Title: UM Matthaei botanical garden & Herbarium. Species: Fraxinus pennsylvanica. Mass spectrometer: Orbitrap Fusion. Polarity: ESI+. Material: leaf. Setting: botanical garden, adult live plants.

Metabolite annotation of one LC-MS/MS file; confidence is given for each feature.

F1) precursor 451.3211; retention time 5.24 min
strong (>30%): 187.1480 [C14H19+] 199.1479 [C15H19+] 201.1635 [C15H21+] 205.1584 [C14H21O+] 405.3147 [C29H41O+ (loss of CH2O2)] 433.3102 [C30H41O2+ (loss of H2O)] 451.3200 [precursor]
medium (5-30%): 95.0859 [C7H11+] 107.0857 [C8H11+] 109.1014 [C8H13+] 119.0856 [C9H11+] 121.1012 [C9H13+] 133.1011 [C10H13+] 145.1010 [C11H13+] 147.1167 [C11H15+] 159.1167 [C12H15+] 161.1322 [C12H17+] 173.1323 [C13H17+] 175.1480 [C13H19+] 189.1635 [C14H21+] 213.1634 [C16H21+] 407.3304 [C29H43O+ (loss of CO2)]
Best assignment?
Ion formula C30H43O3+; adduct and structure open. Class: Prenol lipids. May be an in-source fragment.

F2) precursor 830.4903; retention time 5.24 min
strong (>30%): 201.1635 [C15H21+] 407.3302 [C29H43O+] 453.3357 [C30H45O3+]
medium (5-30%): 85.0289 [C4H5O2+] 127.0390 145.0494 [C6H9O4+] 147.1169 [C11H15+] 161.1323 175.1481 [C13H19+] 187.1480 [C14H19+] 189.1635 [C14H21+] 191.1791 [C14H23+] 203.1791 [C15H23+] 205.1586 [C14H21O+] 215.1790 [C16H23+] 219.1745 [C15H23O+] 389.3194 409.3462 [C29H45O+] 425.3408 [C29H45O2+] 435.3251 [C30H43O2+] 471.3466 [C30H47O4+] 587.3937 [C35H55O7+]
Identity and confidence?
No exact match. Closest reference: Glucopyranose, 1-O-[(2alpha,3beta,5xi,9xi,18xi,19alpha)-2,3,19-trihydroxy-28-oxoolean-12-en-28-yl]-, CC1(C)CCC2(C(=O)OC3OC(CO)C(O)C(O)C3O)CCC3(C)C(=CCC4C5(C)CC(O)C(O)C(C)(C)C5CCC43C)C2C1O ([M+NH4]+ 668.4368), shifted by +162.0528 (+C6H10O5). So [M+NH4]+ of C42H68O15. The scaffold is a hypothesis.

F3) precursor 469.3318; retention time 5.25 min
strong (>30%): 107.0856 [C8H11+] 119.0857 [C9H11+] 173.1323 [C13H17+] 187.1481 [C14H19+] 199.1478 [C15H19+] 201.1637 [C15H21+] 203.1428 [C14H19O+] 205.1584 [C14H21O+] 213.1636 [C16H21+] 219.1741 [C15H23O+] 405.3145 [C29H41O+ (loss of CH2O2 + H2O)] 423.3250 451.3203 [C30H43O3+ (loss of H2O)] 469.3309 [precursor]
medium (5-30%): 95.0857 [C7H11+] 121.1011 [C9H13+] 133.1010 [C10H13+] 147.1165 [C11H15+] 175.1482 [C13H19+] 185.1321 [C14H17+] 189.1638 [C14H21+] 433.3095 [C30H41O2+ (loss of 2 H2O)]
What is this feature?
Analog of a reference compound (C=C(C)C1CCC2(C(=O)O)CCC3(C)C(CCC4C5(C)CCC(=O)C(C)(C)C5C(O)CC43C)C12); mass difference -2.0157, -H2. That gives C30H44O4 ([M+H]+). The scaffold is a hypothesis.

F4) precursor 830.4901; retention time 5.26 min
strong (>30%): 407.3302 [C29H43O+] 453.3357 [C30H45O3+]
medium (5-30%): 99.0809 [C6H11O+] 145.0494 [C6H9O4+] 147.1167 [C11H15+] 161.1322 [C12H17+] 179.1425 [C12H19O+] 187.1478 [C14H19+] 189.1637 [C14H21+] 191.1792 [C14H23+] 201.1636 [C15H21+] 203.1785 [C15H23+] 205.1581 [C14H21O+] 215.1797 [C16H23+] 219.1740 [C15H23O+] 389.3191 [C29H41+] 409.3460 [C29H45O+] 425.3415 [C29H45O2+] 435.3252 [C30H43O2+] 587.3909 [C35H55O7+]
weak (<5%): 85.0291 [C4H5O2+] 605.4067 [C35H57O8+]
Annotation?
Ion C42H72NO15+, likely [M+NH4]+ of C42H68O15; structure open. Class: Prenol lipids.

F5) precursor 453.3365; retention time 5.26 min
strong (>30%): 201.1636 [C15H21+] 407.3302 [C29H43O+ (loss of CH2O2)] 453.3358 [precursor]
medium (5-30%): 95.0858 [C7H11+] 99.0807 [C6H11O+] 107.0858 [C8H11+] 109.1013 [C8H13+] 119.0857 [C9H11+] 135.1168 [C10H15+] 147.1167 [C11H15+] 149.1324 [C11H17+] 159.1164 [C12H15+] 161.1323 [C12H17+] 173.1326 [C13H17+] 175.1477 [C13H19+] 187.1479 [C14H19+] 189.1635 [C14H21+] 203.1794 [C15H23+] 215.1792 [C16H23+] 335.2731 [C25H35+] 389.3196 [C29H41+ (loss of CH2O2 + H2O)] 435.3243 [C30H43O2+ (loss of H2O)]
Annotation?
Ion formula C30H45O3+; adduct and structure open. Class: Prenol lipids.

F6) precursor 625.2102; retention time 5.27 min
strong (>30%): 445.1464 [C21H26NaO9+] 463.1569 [C21H28NaO10+] 625.2096 [precursor]
medium (5-30%): 247.0570 [C11H12NaO5+] 265.0678 [C11H14NaO6+] 413.1201 [C20H22NaO8+] 427.1352 [C21H24NaO8+] 431.1307 [C20H24NaO9+]
weak (<5%): 203.0521 [C6H12NaO6+] 221.0784 [C10H14NaO4+] 447.1632 607.1970
Annotation?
Ion C27H38NaO15+, likely [M+Na]+ of C27H38O15; structure open. Class: Prenol lipids.
Structure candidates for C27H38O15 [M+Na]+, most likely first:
- CC=C1C(OC2OC(CO)C(O)C(O)C2O)OC=C(C(=O)OC)C1CC(=O)OCC(C(=O)O)C1CCC(C)C1C(=O)O (32%)
- not listed (68%)

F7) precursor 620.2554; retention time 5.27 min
strong (>30%): 151.0389 [C8H7O3+] 165.0545 [C9H9O3+] 199.0963 [C10H15O4+] 331.1172 [C18H19O6+]
medium (5-30%): 193.0494 [C10H9O4+] 207.0650 [C11H11O4+] 225.0754 [C11H13O5+] 373.1277 391.1384
weak (<5%): 175.0390 181.0857 211.0603 405.1528 423.1646
What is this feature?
Ion C27H42NO15+, likely [M+NH4]+ of C27H38O15; structure open. Class: Prenol lipids.
Structure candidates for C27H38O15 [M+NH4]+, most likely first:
- CC=C1C(OC2OC(CO)C(O)C(O)C2O)OC=C(C(=O)OC)C1CC(=O)OCC(C(=O)O)C1CCC(C)C1C(=O)O (38%)
- not listed (62%)

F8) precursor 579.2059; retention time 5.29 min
strong (>30%): 271.0597 [C15H11O5+] 579.2036 [precursor]
medium (5-30%): 351.1407 [C16H24NaO7+] 421.1831 [C20H30NaO8+] 433.1128 535.2146 [C25H36NaO11+ (loss of CO2)]
weak (<5%): 85.0288 [C4H5O2+] 137.0589 161.0952 [C11H13O+] 165.0546 [C9H9O3+] 166.0577 177.0538 [C10H9O3+] 191.0688 233.0406 251.0520 [C10H12NaO6+] 267.1728 313.1793 [C20H25O3+] 331.1890 334.7567 369.1525 547.1943 561.1931 [C26H34NaO12+ (loss of H2O)]
What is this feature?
Ion C26H36NaO13+, likely [M+Na]+ of C26H36O13; structure open.

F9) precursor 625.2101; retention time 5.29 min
strong (>30%): 445.1464 [C21H26NaO9+] 463.1570 [C21H28NaO10+] 625.2086 [precursor]
medium (5-30%): 427.1309 431.1299 [C20H24NaO9+] 447.1646 [C23H27O9+]
weak (<5%): 165.0546 [C9H9O3+] 188.8619 203.0524 205.2489 221.0779 [C10H14NaO4+] 242.8808 407.3177
Annotation?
Ion C27H38NaO15+, likely [M+Na]+ of C27H38O15; structure open. Class: Prenol lipids.
Structure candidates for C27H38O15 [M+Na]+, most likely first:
- CC=C1C(OC2OC(CO)C(O)C(O)C2O)OC=C(C(=O)OC)C1CC(=O)OCC(C(=O)O)C1CCC(C)C1C(=O)O (32%)
- not listed (68%)

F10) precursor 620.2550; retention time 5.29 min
strong (>30%): 151.0389 [C8H7O3+] 165.0545 [C9H9O3+] 199.0963 [C10H15O4+] 331.1172 [C18H19O6+]
medium (5-30%): 193.0493 [C10H9O4+] 207.0645 [C11H11O4+] 225.0760 [C11H13O5+] 373.1259 391.1389
weak (<5%): 85.0290 175.0378 181.0857 211.0605 405.1559 423.1676
What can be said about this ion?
Ion C27H42NO15+, likely [M+NH4]+ of C27H38O15; structure open. Class: Prenol lipids.
Structure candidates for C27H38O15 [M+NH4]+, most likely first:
- CC=C1C(OC2OC(CO)C(O)C(O)C2O)OC=C(C(=O)OC)C1CC(=O)OCC(C(=O)O)C1CCC(C)C1C(=O)O (38%)
- not listed (62%)

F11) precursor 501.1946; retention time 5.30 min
strong (>30%): 339.1411 [C15H24NaO7+] 501.1933 [precursor]
medium (5-30%): 251.0885 [C11H16NaO5+] 273.0942 [C10H18NaO7+] 295.1147 [C13H20NaO6+]
weak (<5%): 177.0549 203.0531 307.1147 [C14H20NaO6+] 457.1676 [C19H30NaO11+ (loss of C2H4O)]
Identity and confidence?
Ion C21H34NaO12+, likely [M+Na]+ of C21H34O12; structure open. Class: Prenol lipids.

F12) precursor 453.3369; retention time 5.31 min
strong (>30%): 95.0859 [C7H11+] 119.0855 [C9H11+] 175.1477 [C13H19+] 187.1480 [C14H19+] 189.1635 [C14H21+] 201.1635 [C15H21+] 203.1792 [C15H23+] 205.1586 [C14H21O+] 219.1740 [C15H23O+] 407.3303 [C29H43O+ (loss of CH2O2)] 435.3248 [C30H43O2+ (loss of H2O)] 453.3363 [precursor]
medium (5-30%): 109.1013 [C8H13+] 135.1166 [C10H15+] 147.1166 [C11H15+] 149.1324 [C11H17+] 161.1321 [C12H17+] 173.1323 [C13H17+] 177.1632 [C13H21+] 191.1796 [C14H23+] 213.1636 [C16H21+] 215.1792 [C16H23+]
What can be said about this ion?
Ion formula C30H45O3+; adduct and structure open. Class: Prenol lipids.

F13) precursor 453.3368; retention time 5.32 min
strong (>30%): 189.1635 [C14H21+] 201.1635 [C15H21+] 203.1792 [C15H23+] 407.3300 [C29H43O+ (loss of CH2O2)] 435.3251 [C30H43O2+ (loss of H2O)] 453.3356 [precursor]
medium (5-30%): 95.0858 [C7H11+] 109.1013 [C8H13+] 119.0855 [C9H11+] 135.1167 [C10H15+] 147.1166 [C11H15+] 149.1323 [C11H17+] 159.1166 [C12H15+] 161.1322 [C12H17+] 173.1322 [C13H17+] 175.1479 [C13H19+] 177.1635 [C13H21+] 187.1478 [C14H19+] 205.1584 [C14H21O+] 213.1636 [C16H21+] 215.1790 [C16H23+] 389.3195 [C29H41+ (loss of CH2O2 + H2O)]
What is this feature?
Ion formula C30H45O3+; adduct and structure open. Class: Prenol lipids.

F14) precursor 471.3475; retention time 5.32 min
strong (>30%): 111.0806 [C7H11O+] 147.1167 [C11H15+] 149.1324 [C11H17+] 161.1323 [C12H17+] 175.1480 [C13H19+] 177.1635 [C13H21+] 187.1479 [C14H19+] 189.1635 [C14H21+] 201.1636 [C15H21+] 203.1792 [C15H23+] 205.1585 [C14H21O+] 207.1741 [C14H23O+] 407.3304 [C29H43O+ (loss of CH2O2 + H2O)] 425.3412 [C29H45O2+ (loss of CH2O2)] 453.3361 [C30H45O3+ (loss of H2O)] 471.3466 [precursor]
medium (5-30%): 95.0858 [C7H11+] 163.0387 [C9H7O3+] 173.1323 [C13H17+] 215.1791 [C16H23+] 219.1743 [C15H23O+] 435.3261 [C30H43O2+ (loss of 2 H2O)]
Best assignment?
Ion formula C30H47O4+; adduct and structure open. Class: Prenol lipids.

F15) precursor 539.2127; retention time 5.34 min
strong (>30%): 121.1012 [C9H13+] 139.1116 [C9H15O+] 149.0960 [C10H13O+] 151.0388 [C8H7O3+] 167.1064 [C10H15O2+] 211.0599 [C10H11O5+]
medium (5-30%): 69.0342 [C4H5O+] 81.0341 [C5H5O+] 85.0290 [C4H5O2+] 93.0703 [C7H9+] 107.0857 [C8H11+] 109.0286 [C6H5O2+] 119.0856 [C9H11+] 127.0388 [C6H7O3+] 165.0544 [C9H9O3+] 193.0495 [C10H9O4+] 293.1374 [C16H21O5+] 311.1483 [C16H23O6+]
weak (<5%): 95.0494 [C6H7O+] 121.0653 [C8H9O+] 131.0853 [C10H11+] 225.0752 [C11H13O5+]
Best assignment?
Ion C26H35O12+, likely [M+H]+ of C26H34O12; structure open.

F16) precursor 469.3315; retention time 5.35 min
strong (>30%): 187.1478 [C14H19+] 199.1479 [C15H19+] 201.1636 [C15H21+] 205.1584 [C14H21O+] 405.3144 [C29H41O+ (loss of CH2O2 + H2O)] 423.3250 [C29H43O2+ (loss of CH2O2)] 451.3201 [C30H43O3+ (loss of H2O)] 469.3307 [precursor]
medium (5-30%): 95.0859 [C7H11+] 109.1012 [C8H13+] 119.0854 [C9H11+] 121.1013 [C9H13+] 145.1012 [C11H13+] 147.1164 [C11H15+] 159.1167 [C12H15+] 173.1323 [C13H17+] 175.1480 [C13H19+] 177.1633 [C13H21+] 189.1636 [C14H21+] 217.1582 [C15H21O+] 219.1737 [C15H23O+] 223.1685
Identity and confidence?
Level 3: related to the [M+H-H2O]+ ion of Asiatic Acid, CC1CCC2(C(=O)O)CCC3(C)C(=CCC4C5(C)CC(O)C(O)C(C)(CO)C5CCC43C)C2C1C, with -H2 (-2.0157 Da). Ion formula C30H45O4+. The formula is firmer than the structure.

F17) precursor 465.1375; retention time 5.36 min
strong (>30%): 421.1461 [C19H26NaO9+ (loss of CO2)] 465.1361 [precursor]
medium (5-30%): 216.0755 [C11H13NaO3+•] 217.0833 [C11H14NaO3+] 271.0420 [C9H12NaO8+] 379.1358 [C17H24NaO8+ (loss of C3H2O3)]
weak (<5%): 227.0521 [C8H12NaO6+] 403.1360
Which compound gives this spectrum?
Ion C20H26NaO11+, likely [M+Na]+ of C20H26O11; structure open.
Structure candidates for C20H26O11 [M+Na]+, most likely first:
- CC=Cc1cc(OC)c(OC2OC(COC(=O)CC(=O)O)C(O)C(O)C2O)c(OC)c1 (in silico) (18%)
- not listed (82%)

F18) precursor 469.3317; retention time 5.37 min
strong (>30%): 95.0859 [C7H11+] 187.1480 [C14H19+] 201.1643 [C15H21+] 205.1582 [C14H21O+] 249.1478 405.3156 [C29H41O+ (loss of CH2O2 + H2O)] 423.3252 [C29H43O2+ (loss of CH2O2)] 451.3198 [C30H43O3+ (loss of H2O)] 469.3321 [precursor]
medium (5-30%): 107.0854 [C8H11+] 109.1013 [C8H13+] 119.0856 [C9H11+] 121.1012 [C9H13+] 145.1010 [C11H13+] 147.1166 [C11H15+] 149.1322 [C11H17+] 159.1167 [C12H15+] 173.1328 [C13H17+] 175.1482 [C13H19+] 199.1479 [C15H19+] 203.1420 [C14H19O+] 217.1584 [C15H21O+]
What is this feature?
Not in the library, but it fragments like Hederagenin (CC1(C)CCC2(C(=O)O)CCC3(C)C(=CCC4C5(C)CCC(O)C(C)(CO)C5CCC43C)C2C1) offset by -4.0313 = -H4. Formula C30H44O4, [M+H]+. Likely change: four fewer hydrogens (two more double bonds or rings). The formula is firmer than the structure.

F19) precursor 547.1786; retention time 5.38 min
strong (>30%): 385.1250 [C19H22NaO7+] 547.1776 [precursor]
medium (5-30%): 188.0704 353.0989 [C18H18NaO6+] 360.1435 367.1148 [C19H20NaO6+] 369.1303 [C19H22NaO6+]
weak (<5%): 121.0649 143.0464 146.0595 203.0522 222.0756 265.0673 311.0889
Which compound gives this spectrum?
Ion C25H32NaO12+, likely [M+Na]+ of C25H32O12; structure open. Class: Prenol lipids.
Structure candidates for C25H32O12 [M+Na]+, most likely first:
- Ligstroside, CC=C1C(OC2OC(CO)C(O)C(O)C2O)OC=C(C(=O)OC)C1CC(=O)OCCc1ccc(O)cc1 (50%)
- CC=C1C(OC2OC(CO)C(O)C(O)C2O)OC=C(C(=O)OC)C1CC(=O)Oc1ccccc1CCO (4%)
- not listed (46%)

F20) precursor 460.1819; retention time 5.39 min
strong (>30%): 85.0289 [C4H5O2+] 127.0390 [C6H7O3+] 195.1014 [C11H15O3+]
medium (5-30%): 87.0081 [C3H3O3+] 97.0287 [C5H5O2+] 99.0443 [C5H7O2+] 105.0185 [C3H5O4+] 108.0446 109.0286 [C6H5O2+] 145.0494 [C6H9O4+] 159.0286 [C6H7O5+] 163.0751 [C10H11O2+] 231.0497 [C9H11O7+] 248.0759 [C9H14NO7+]
weak (<5%): 69.0341 [C4H5O+] 73.0290 81.0339 [C5H5O+] 126.0549 147.0287 154.0623 213.0393 230.0657
What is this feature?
Ion formula C20H30NO11+; adduct and structure open.

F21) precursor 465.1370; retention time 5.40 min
strong (>30%): 421.1462 [C19H26NaO9+ (loss of CO2)] 465.1363 [precursor]
medium (5-30%): 216.0753 [C11H13NaO3+•] 217.0831 [C11H14NaO3+] 271.0418 [C9H12NaO8+] 379.1360 [C17H24NaO8+ (loss of C3H2O3)]
weak (<5%): 227.0524 [C8H12NaO6+] 403.1355
Best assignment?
Ion C20H26NaO11+, likely [M+Na]+ of C20H26O11; structure open.
Structure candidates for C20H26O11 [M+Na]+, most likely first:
- CC=Cc1cc(OC)c(OC2OC(COC(=O)CC(=O)O)C(O)C(O)C2O)c(OC)c1 (in silico) (18%)
- not listed (82%)

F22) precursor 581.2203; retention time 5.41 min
strong (>30%): 423.1983 [C20H32NaO8+] 581.2197 [precursor]
medium (5-30%): 167.0701 [C9H11O3+] 251.0521 [C10H12NaO6+] 353.1567 [C16H26NaO7+] 371.1670 [C16H28NaO8+] 537.2296 [C25H38NaO11+ (loss of CO2)]
weak (<5%): 177.0544 [C10H9O3+] 181.0103 207.0624 [C9H12NaO4+] 233.0417 [C10H10NaO5+] 563.2099 [C26H36NaO12+ (loss of H2O)]
What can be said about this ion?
Ion C26H38NaO13+, likely [M+Na]+ of C26H38O13; structure open.
Structure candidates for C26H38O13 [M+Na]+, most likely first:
- C=CC1C(OC2OC(COC(=O)C(C)=CCCC(C)CCO)C(O)C(O)C2O)OC=C(C(=O)O)C1CC(=O)O (39%)
- not listed (61%)

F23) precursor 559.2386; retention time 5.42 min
strong (>30%): 123.1169 [C9H15+] 151.0388 [C8H7O3+] 169.1221 [C10H17O2+] 187.1326 [C10H19O3+] 211.0598 [C10H11O5+] 331.1744 [C16H27O7+]
medium (5-30%): 81.0704 [C6H9+] 109.0286 [C6H5O2+] 127.0388 [C6H7O3+] 141.1271 [C9H17O+] 151.1116 [C10H15O+] 193.0493 [C10H9O4+] 229.0708 [C10H13O6+] 295.1533 [C16H23O5+] 313.1643 [C16H25O6+]
weak (<5%): 67.0550 [C5H7+] 85.0289 93.0702 [C7H9+] 95.0492 123.0443 [C7H7O2+] 319.1538 333.1691 [C19H25O5+]
Best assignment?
Ion C26H39O13+, likely [M+H]+ of C26H38O13; structure open.

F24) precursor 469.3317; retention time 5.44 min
strong (>30%): 83.0496 147.1166 [C11H15+] 161.1321 [C12H17+] 173.1321 [C13H17+] 187.1480 [C14H19+] 201.1636 [C15H21+] 203.1430 [C14H19O+] 205.1584 [C14H21O+] 405.3145 [C29H41O+ (loss of CH2O2 + H2O)] 411.2882 423.3248 451.3201 [C30H43O3+ (loss of H2O)] 469.3310 [precursor]
medium (5-30%): 95.0860 [C7H11+] 107.0858 [C8H11+] 119.0857 [C9H11+] 159.1165 [C12H15+] 175.1477 [C13H19+] 177.1638 [C13H21+] 199.1479 [C15H19+] 219.1737 [C15H23O+] 249.1483
What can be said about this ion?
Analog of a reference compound (C=C(C)C1CCC2(C(=O)O)CCC3(C)C(CCC4C5(C)CCC(=O)C(C)(C)C5C(O)CC43C)C12); mass difference -2.0157, -H2. Likely C30H44O4, observed as [M+H]+. The scaffold is a hypothesis.

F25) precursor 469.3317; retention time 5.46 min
strong (>30%): 187.1479 [C14H19+] 201.1634 [C15H21+] 405.3145 [C29H41O+ (loss of CH2O2 + H2O)] 423.3251 [C29H43O2+ (loss of CH2O2)] 451.3198 [C30H43O3+ (loss of H2O)] 469.3310 [precursor]
medium (5-30%): 95.0858 [C7H11+] 99.0808 [C6H11O+] 107.0858 [C8H11+] 109.1013 [C8H13+] 111.0805 [C7H11O+] 145.1009 [C11H13+] 147.1166 [C11H15+] 159.1167 [C12H15+] 161.1324 [C12H17+] 173.1324 [C13H17+] 199.1472 [C15H19+] 213.1635 [C16H21+] 217.1585 [C15H21O+] 283.2055 [C20H27O+] 351.2681 [C25H35O+] 365.2825 [C26H37O+]
What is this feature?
Ion formula C30H45O4+; adduct and structure open. Class: Prenol lipids.
